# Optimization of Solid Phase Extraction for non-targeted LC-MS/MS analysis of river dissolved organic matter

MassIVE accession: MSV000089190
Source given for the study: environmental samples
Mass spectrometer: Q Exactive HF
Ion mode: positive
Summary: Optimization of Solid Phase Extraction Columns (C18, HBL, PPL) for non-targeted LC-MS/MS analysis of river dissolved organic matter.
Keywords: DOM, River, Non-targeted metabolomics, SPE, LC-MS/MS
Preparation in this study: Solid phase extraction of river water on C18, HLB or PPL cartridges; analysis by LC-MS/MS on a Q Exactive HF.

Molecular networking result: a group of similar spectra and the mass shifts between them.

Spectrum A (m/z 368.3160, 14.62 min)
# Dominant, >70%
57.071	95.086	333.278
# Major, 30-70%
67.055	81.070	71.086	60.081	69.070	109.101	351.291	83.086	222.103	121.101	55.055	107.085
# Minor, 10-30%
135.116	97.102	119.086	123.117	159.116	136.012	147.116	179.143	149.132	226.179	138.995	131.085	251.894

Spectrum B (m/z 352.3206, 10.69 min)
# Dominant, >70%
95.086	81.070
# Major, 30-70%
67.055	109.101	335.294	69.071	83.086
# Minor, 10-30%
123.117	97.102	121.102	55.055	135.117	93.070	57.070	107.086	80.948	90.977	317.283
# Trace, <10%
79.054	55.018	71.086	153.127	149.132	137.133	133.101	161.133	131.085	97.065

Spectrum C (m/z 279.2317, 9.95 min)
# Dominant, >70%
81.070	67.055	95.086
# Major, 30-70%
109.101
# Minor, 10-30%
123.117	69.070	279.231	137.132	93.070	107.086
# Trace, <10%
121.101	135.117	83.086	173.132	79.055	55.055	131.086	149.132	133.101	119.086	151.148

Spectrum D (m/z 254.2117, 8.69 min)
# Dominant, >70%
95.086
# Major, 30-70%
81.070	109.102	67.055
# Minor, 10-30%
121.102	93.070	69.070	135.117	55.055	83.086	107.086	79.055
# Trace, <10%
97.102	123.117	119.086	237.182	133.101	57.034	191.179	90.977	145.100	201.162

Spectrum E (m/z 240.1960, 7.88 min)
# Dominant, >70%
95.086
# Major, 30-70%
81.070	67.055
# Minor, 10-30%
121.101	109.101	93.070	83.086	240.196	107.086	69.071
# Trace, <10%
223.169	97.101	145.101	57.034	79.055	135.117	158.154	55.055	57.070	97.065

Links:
B vs D: delta m/z 98.109, +C7H14
B vs C: delta m/z 73.089, +C4H11N
A vs B: delta m/z 15.995, +O
D vs E: delta m/z 14.016, +CH2

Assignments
B: C22H42NO2+; most likely C22H38O2 as [M+NH4]+. No structure assigned. Likely class: Fatty Acyls.
D: Fragment formulas: 121.102 C9H13+, 109.102 C8H13+, 95.086 C7H11+, 93.070 C7H9+, 81.070 C6H9+, 67.055 C5H7+. Ion formula C15H28NO2+; adduct and structure open.
C: Ion formula C18H31O2+; adduct and structure open. Likely class: Fatty Acyls.
A: Ion formula C22H42NO3+; adduct and structure open.
E: Ion formula C14H26NO2+; adduct and structure open.
